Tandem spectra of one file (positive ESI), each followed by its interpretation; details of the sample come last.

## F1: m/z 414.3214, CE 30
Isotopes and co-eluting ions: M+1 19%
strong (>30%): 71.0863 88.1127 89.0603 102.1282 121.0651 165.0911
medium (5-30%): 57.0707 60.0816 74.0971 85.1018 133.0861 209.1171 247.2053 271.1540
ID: Ion formula C23H44NO5+; adduct and structure open. Confidence 1.00. RT 3.7 min.
Peak assignments: m/z 57.0707 C4H9+; m/z 71.0863 C5H11+; m/z 85.1018 C6H13+; m/z 121.0651 C8H9O+; m/z 165.0911 C10H13O2+; m/z 209.1171 C12H17O3+; m/z 271.1540 C14H23O5+

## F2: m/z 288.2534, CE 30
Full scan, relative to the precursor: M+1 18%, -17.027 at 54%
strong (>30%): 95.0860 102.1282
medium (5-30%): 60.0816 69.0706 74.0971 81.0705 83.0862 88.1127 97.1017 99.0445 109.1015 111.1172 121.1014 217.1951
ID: Ion formula C16H34NO3+; adduct and structure open. Confidence 0.99. RT 3.2 min.
Peak assignments: m/z 69.0706 C5H9+; m/z 81.0705 C6H9+; m/z 83.0862 C6H11+; m/z 95.0860 C7H11+; m/z 97.1017 C7H13+; m/z 99.0445 C5H7O2+; m/z 109.1015 C8H13+; m/z 111.1172 C8H15+; m/z 121.1014 C9H13+; m/z 217.1951 C16H25+

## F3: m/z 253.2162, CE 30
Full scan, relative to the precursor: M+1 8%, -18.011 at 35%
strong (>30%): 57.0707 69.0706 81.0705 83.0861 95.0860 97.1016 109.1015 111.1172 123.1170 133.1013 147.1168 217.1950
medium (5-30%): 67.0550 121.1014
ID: Ion formula C16H29O2+; adduct and structure open. Likely class: Fatty Acyls. Confidence 1.00. RT 3.3 min.
Peak assignments: m/z 57.0707 C4H9+; m/z 67.0550 C5H7+; m/z 69.0706 C5H9+; m/z 81.0705 C6H9+; m/z 83.0861 C6H11+; m/z 95.0860 C7H11+; m/z 97.1016 C7H13+; m/z 109.1015 C8H13+; m/z 111.1172 C8H15+; m/z 121.1014 C9H13+; m/z 123.1170 C9H15+; m/z 133.1013 C10H13+; m/z 217.1950 C16H25+

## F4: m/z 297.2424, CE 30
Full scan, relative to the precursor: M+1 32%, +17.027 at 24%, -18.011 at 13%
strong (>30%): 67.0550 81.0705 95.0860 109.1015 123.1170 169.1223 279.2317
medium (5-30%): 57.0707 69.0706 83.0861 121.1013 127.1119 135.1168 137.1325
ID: Ion formula C18H33O3+; adduct and structure open. Confidence 1.00. RT 3.3 min.
Peak assignments: m/z 57.0707 C4H9+; m/z 67.0550 C5H7+; m/z 69.0706 C5H9+; m/z 81.0705 C6H9+; m/z 83.0861 C6H11+; m/z 95.0860 C7H11+; m/z 109.1015 C8H13+; m/z 121.1013 C9H13+; m/z 123.1170 C9H15+; m/z 127.1119 C8H15O+; m/z 135.1168 C10H15+; m/z 137.1325 C10H17+; m/z 169.1223 C10H17O2+; m/z 279.2317 C18H31O2+

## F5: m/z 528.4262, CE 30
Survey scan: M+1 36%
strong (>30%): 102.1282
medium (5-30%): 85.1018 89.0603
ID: The ion is best explained as C30H58NO6+. RT 3.1 min.
Peak assignments: m/z 85.1018 C6H13+

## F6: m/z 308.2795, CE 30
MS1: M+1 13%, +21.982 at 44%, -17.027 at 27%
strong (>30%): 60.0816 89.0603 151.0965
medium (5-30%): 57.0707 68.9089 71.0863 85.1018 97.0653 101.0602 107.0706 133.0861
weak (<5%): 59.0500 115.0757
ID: Ion formula C16H38NO4+; adduct and structure open. Likely class: Organooxygen compounds. Confidence 0.97. RT 3.3 min.
Peak assignments: m/z 57.0707 C4H9+; m/z 59.0500 C3H7O+; m/z 71.0863 C5H11+; m/z 85.1018 C6H13+; m/z 97.0653 C6H9O+; m/z 101.0602 C5H9O2+; m/z 107.0706 C4H11O3+; m/z 115.0757 C6H11O2+; m/z 151.0965 C6H15O4+

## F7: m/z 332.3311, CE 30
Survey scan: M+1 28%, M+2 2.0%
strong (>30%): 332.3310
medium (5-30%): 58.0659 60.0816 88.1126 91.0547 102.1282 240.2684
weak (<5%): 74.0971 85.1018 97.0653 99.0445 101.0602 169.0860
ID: [M]+ of C23H42N: Benzyl-dimethyl-tetradecylammonium, CCCCCCCCCCCCCC[N+](C)(C)Cc1ccccc1, or an isomer much like it. Likely class: Benzene and substituted derivatives. Confidence 0.92. RT 3.8 min.
Peak assignments: m/z 58.0659 C3H8N+; m/z 60.0816 C3H10N+; m/z 74.0971 C4H12N+; m/z 85.1018 C6H13+; m/z 88.1126 C5H14N+; m/z 91.0547 C7H7+; m/z 102.1282 C6H16N+; m/z 240.2684 C16H34N+; m/z 332.3310 precursor
Structure candidates for C23H42N [M]+, most likely first: Benzyl-dimethyl-tetradecylammonium, CCCCCCCCCCCCCC[N+](C)(C)Cc1ccccc1: 92%; something else: 8%

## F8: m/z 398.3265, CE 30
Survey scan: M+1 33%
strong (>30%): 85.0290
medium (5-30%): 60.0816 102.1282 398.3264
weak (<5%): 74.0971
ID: acylcarnitine; CAR 16:1; C23H43NO4; [M+H]+. Double-bond position and branching are not determined. RT 3.3 min.
Peak assignments: m/z 60.0816 C3H10N+; m/z 74.0971 C4H12N+; m/z 85.0290 C4H5O2+; m/z 102.1282 C6H16N+; m/z 398.3264 precursor

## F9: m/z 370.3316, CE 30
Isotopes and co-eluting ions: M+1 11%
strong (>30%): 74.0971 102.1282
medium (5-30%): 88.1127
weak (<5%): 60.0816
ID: Ion formula C22H44NO3+; adduct and structure open. Confidence 0.91. RT 3.5 min.
Peak assignments: m/z 60.0816 C3H10N+; m/z 74.0971 C4H12N+; m/z 88.1127 C5H14N+; m/z 102.1282 C6H16N+

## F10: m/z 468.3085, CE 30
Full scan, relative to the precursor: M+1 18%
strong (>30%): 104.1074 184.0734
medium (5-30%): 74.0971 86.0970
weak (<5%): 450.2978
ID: lysophosphatidylcholine; LPC 14:0; C22H46NO7P; [M+H]+. Branching and the place of the chain on the backbone are not determined. RT 3.2 min.
Peak assignments: m/z 74.0971 C4H12N+; m/z 86.0970 C5H12N+; m/z 104.1074 C5H14NO+; m/z 184.0734 C5H15NO4P+; m/z 450.2978 C22H45NO6P+

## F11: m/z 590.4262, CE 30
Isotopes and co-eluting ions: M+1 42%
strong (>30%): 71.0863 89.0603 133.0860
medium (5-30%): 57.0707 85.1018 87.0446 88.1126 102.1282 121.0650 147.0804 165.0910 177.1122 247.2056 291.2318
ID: Ion formula C31H60NO9+; adduct and structure open. Likely class: Phenol ethers. Confidence 1.00. RT 3.5 min.
Peak assignments: m/z 57.0707 C4H9+; m/z 71.0863 C5H11+; m/z 85.1018 C6H13+; m/z 87.0446 C4H7O2+; m/z 121.0650 C8H9O+; m/z 147.0804 C10H11O+; m/z 165.0910 C10H13O2+; m/z 247.2056 C17H27O+; m/z 291.2318 C19H31O2+

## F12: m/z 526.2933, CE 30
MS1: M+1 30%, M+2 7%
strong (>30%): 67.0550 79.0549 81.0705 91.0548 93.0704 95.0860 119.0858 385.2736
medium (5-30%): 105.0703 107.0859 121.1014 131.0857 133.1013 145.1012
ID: [M+H]+ of LPE 22:6, C27H44NO7P (rule-based lipid annotation). Double-bond position and branching are not determined. RT 3.2 min.
Peak assignments: m/z 67.0550 C5H7+; m/z 79.0549 C6H7+; m/z 81.0705 C6H9+; m/z 91.0548 C7H7+; m/z 93.0704 C7H9+; m/z 95.0860 C7H11+; m/z 105.0703 C8H9+; m/z 107.0859 C8H11+; m/z 119.0858 C9H11+; m/z 121.1014 C9H13+; m/z 131.0857 C10H11+; m/z 133.1013 C10H13+; m/z 145.1012 C11H13+; m/z 385.2736 C25H37O3+

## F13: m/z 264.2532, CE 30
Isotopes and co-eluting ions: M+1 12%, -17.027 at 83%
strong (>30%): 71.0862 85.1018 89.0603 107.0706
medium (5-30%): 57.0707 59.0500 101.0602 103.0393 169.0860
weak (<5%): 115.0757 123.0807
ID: Ion C14H34NO3+, likely [M+NH4]+ of C14H30O3; structure open. Confidence 0.94. RT 3.4 min.
Peak assignments: m/z 57.0707 C4H9+; m/z 59.0500 C3H7O+; m/z 71.0862 C5H11+; m/z 85.1018 C6H13+; m/z 101.0602 C5H9O2+; m/z 107.0706 C4H11O3+; m/z 115.0757 C6H11O2+
Structure candidates for C14H30O3 [M+NH4]+, most likely first: 2-(2-decoxyethoxy)ethanol, CCCCCCCCCCOCCOCCO: 24%; 2-[2-(8-methylnonoxy)ethoxy]ethanol, CC(C)CCCCCCCOCCOCCO: 8%; 2-[2-(7-methylnonoxy)ethoxy]ethanol, CCC(C)CCCCCCOCCOCCO: 4%; something else: 64%

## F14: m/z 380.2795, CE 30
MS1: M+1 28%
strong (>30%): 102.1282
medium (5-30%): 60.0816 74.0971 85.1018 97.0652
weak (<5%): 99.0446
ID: Ion formula C22H38NO4+; adduct and structure open. Confidence 0.93. RT 3.4 min.
Peak assignments: m/z 60.0816 C3H10N+; m/z 74.0971 C4H12N+; m/z 85.1018 C6H13+; m/z 97.0652 C6H9O+; m/z 99.0446 C5H7O2+; m/z 102.1282 C6H16N+

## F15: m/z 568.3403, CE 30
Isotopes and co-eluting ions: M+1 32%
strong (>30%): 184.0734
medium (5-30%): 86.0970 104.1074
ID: Level 3: LPC 22:6 | C30H50NO7P | [M+H]+. RT 3.1 min.
Peak assignments: m/z 86.0970 C5H12N+; m/z 104.1074 C5H14NO+; m/z 184.0734 C5H15NO4P+

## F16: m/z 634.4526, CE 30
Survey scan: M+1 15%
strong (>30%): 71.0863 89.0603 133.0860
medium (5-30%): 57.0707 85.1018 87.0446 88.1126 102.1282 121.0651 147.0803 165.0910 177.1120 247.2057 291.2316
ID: Ion formula C33H64NO10+; adduct and structure open. Confidence 1.00. RT 3.4 min.
Peak assignments: m/z 57.0707 C4H9+; m/z 71.0863 C5H11+; m/z 85.1018 C6H13+; m/z 87.0446 C4H7O2+; m/z 89.0603 C4H9O2+; m/z 121.0651 C8H9O+; m/z 133.0860 C6H13O3+; m/z 147.0803 C10H11O+; m/z 165.0910 C10H13O2+; m/z 177.1120 C8H17O4+; m/z 247.2057 C17H27O+; m/z 291.2316 C19H31O2+

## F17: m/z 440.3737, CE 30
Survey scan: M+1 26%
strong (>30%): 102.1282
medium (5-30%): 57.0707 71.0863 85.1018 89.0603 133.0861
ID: Tentative composition C26H50NO4+. Confidence 0.51. RT 3.2 min.
Peak assignments: m/z 57.0707 C4H9+; m/z 71.0863 C5H11+; m/z 85.1018 C6H13+; m/z 102.1282 C6H16N+

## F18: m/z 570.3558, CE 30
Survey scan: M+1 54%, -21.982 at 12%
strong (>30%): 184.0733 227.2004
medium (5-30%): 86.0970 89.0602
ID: lysophosphatidylcholine; LPC 22:5; C30H52NO7P; [M+H]+. RT 3.5 min.
Peak assignments: m/z 86.0970 C5H12N+; m/z 184.0733 C5H15NO4P+; m/z 227.2004 C14H27O2+

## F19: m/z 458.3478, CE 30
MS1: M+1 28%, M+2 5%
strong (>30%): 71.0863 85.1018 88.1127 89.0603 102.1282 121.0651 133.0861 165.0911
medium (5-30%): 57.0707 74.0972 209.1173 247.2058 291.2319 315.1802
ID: Ion formula C25H48NO6+; adduct and structure open. Likely class: Benzene and substituted derivatives. Confidence 1.00. RT 3.6 min.
Peak assignments: m/z 57.0707 C4H9+; m/z 71.0863 C5H11+; m/z 85.1018 C6H13+; m/z 121.0651 C8H9O+; m/z 165.0911 C10H13O2+; m/z 209.1173 C12H17O3+; m/z 247.2058 C17H27O+; m/z 315.1802 C16H27O6+

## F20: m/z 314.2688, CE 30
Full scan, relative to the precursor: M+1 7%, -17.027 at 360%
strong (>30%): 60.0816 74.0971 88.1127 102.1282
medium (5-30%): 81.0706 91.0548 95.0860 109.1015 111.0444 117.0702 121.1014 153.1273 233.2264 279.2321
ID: Ion formula C18H36NO3+; adduct and structure open. Confidence 0.98. RT 3.8 min.
Peak assignments: m/z 81.0706 C6H9+; m/z 91.0548 C7H7+; m/z 95.0860 C7H11+; m/z 109.1015 C8H13+; m/z 111.0444 C6H7O2+; m/z 117.0702 C9H9+; m/z 121.1014 C9H13+; m/z 153.1273 C10H17O+; m/z 233.2264 C17H29+; m/z 279.2321 C18H31O2+

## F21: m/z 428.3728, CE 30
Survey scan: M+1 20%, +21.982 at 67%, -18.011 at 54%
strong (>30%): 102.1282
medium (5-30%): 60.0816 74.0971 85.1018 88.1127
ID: Tentative composition C25H50NO4+. Confidence 0.90. RT 3.8 min.
Peak assignments: m/z 85.1018 C6H13+

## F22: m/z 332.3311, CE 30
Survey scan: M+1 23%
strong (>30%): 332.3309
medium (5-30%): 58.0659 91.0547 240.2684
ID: Ion formula C23H42N+; adduct and structure open. Likely class: Benzene and substituted derivatives. Confidence 1.00. RT 3.2 min.
Peak assignments: m/z 58.0659 C3H8N+; m/z 91.0547 C7H7+; m/z 240.2684 C16H34N+; m/z 332.3309 precursor

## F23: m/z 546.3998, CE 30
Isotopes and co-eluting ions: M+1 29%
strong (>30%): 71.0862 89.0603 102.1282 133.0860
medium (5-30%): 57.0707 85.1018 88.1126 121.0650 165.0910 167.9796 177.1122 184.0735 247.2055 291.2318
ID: Ion formula C29H56NO8+; adduct and structure open. Likely class: Phenol ethers. Confidence 1.00. RT 3.5 min.
Peak assignments: m/z 57.0707 C4H9+; m/z 71.0862 C5H11+; m/z 85.1018 C6H13+; m/z 121.0650 C8H9O+; m/z 165.0910 C10H13O2+; m/z 184.0735 C9H12O4+•; m/z 247.2055 C17H27O+; m/z 291.2318 C19H31O2+

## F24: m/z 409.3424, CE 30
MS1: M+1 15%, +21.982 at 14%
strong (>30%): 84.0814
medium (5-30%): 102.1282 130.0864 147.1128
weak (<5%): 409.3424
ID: Ion C24H45N2O3+, likely [M+H]+ of C24H44N2O3; structure open. Likely class: Carboxylic acids and derivatives. Confidence 0.99. RT 3.6 min.
Peak assignments: m/z 84.0814 C5H10N+; m/z 102.1282 C6H16N+; m/z 130.0864 C6H12NO2+; m/z 147.1128 C6H15N2O2+; m/z 409.3424 precursor

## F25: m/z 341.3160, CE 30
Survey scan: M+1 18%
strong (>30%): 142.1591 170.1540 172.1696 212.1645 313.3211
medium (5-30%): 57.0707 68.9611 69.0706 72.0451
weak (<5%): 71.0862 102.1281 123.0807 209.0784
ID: Ion C20H41N2O2+, likely [M+H]+ of C20H40N2O2; structure open. Confidence 0.90. RT 3.4 min.
Peak assignments: m/z 57.0707 C4H9+; m/z 69.0706 C5H9+; m/z 71.0862 C5H11+; m/z 72.0451 C3H6NO+; m/z 102.1281 C6H16N+; m/z 123.0807 C8H11O+; m/z 142.1591 C9H20N+; m/z 170.1540 C10H20NO+; m/z 172.1696 C10H22NO+; m/z 212.1645 C12H22NO2+; m/z 313.3211 C19H41N2O+

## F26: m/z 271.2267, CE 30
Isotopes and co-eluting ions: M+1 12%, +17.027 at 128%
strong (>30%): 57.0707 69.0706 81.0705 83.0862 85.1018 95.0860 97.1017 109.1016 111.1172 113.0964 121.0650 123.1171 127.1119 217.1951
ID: Ion formula C16H31O3+; adduct and structure open. Confidence 1.00. RT 3.1 min.
Peak assignments: m/z 57.0707 C4H9+; m/z 69.0706 C5H9+; m/z 81.0705 C6H9+; m/z 83.0862 C6H11+; m/z 85.1018 C6H13+; m/z 95.0860 C7H11+; m/z 97.1017 C7H13+; m/z 109.1016 C8H13+; m/z 111.1172 C8H15+; m/z 113.0964 C7H13O+; m/z 121.0650 C8H9O+; m/z 123.1171 C9H15+; m/z 127.1119 C8H15O+; m/z 217.1951 C16H25+

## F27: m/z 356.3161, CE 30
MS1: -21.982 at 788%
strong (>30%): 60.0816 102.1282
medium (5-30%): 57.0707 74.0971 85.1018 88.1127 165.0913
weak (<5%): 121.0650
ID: Ion formula C21H42NO3+; adduct and structure open. Confidence 0.99. RT 3.4 min.
Peak assignments: m/z 57.0707 C4H9+; m/z 60.0816 C3H10N+; m/z 74.0971 C4H12N+; m/z 85.1018 C6H13+; m/z 88.1127 C5H14N+; m/z 102.1282 C6H16N+; m/z 121.0650 C8H9O+; m/z 165.0913 C10H13O2+

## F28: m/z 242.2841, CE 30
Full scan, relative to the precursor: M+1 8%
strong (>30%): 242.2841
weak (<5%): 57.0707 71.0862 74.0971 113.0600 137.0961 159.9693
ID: Ion formula C16H36N+; adduct and structure open. Likely class: Organonitrogen compounds. Confidence 0.98. RT 3.1 min.
Peak assignments: m/z 57.0707 C4H9+; m/z 71.0862 C5H11+; m/z 74.0971 C4H12N+; m/z 242.2841 precursor

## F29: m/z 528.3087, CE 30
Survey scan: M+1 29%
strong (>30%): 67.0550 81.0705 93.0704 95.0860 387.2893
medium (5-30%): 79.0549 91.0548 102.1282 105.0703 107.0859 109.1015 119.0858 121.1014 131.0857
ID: lysophosphatidylethanolamine; LPE 22:5; C27H46NO7P; [M+H]+. RT 3.5 min.
Peak assignments: m/z 67.0550 C5H7+; m/z 79.0549 C6H7+; m/z 81.0705 C6H9+; m/z 91.0548 C7H7+; m/z 93.0704 C7H9+; m/z 95.0860 C7H11+; m/z 102.1282 C6H16N+; m/z 105.0703 C8H9+; m/z 107.0859 C8H11+; m/z 109.1015 C8H13+; m/z 119.0858 C9H11+; m/z 121.1014 C9H13+; m/z 131.0857 C10H11+; m/z 387.2893 C25H39O3+

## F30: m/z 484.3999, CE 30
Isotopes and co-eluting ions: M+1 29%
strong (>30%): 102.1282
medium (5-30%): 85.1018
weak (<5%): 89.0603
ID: Level 4: C28H53NO5 | [M+H]+. RT 3.1 min.
Peak assignments: m/z 85.1018 C6H13+; m/z 102.1282 C6H16N+

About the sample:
Species: Homo sapiens
Acquired on: Thermo Q Exactive Orbitrap
Strain: MiaPaCa-2
Extract: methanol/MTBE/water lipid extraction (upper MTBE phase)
Material: pancreatic cancer cells
This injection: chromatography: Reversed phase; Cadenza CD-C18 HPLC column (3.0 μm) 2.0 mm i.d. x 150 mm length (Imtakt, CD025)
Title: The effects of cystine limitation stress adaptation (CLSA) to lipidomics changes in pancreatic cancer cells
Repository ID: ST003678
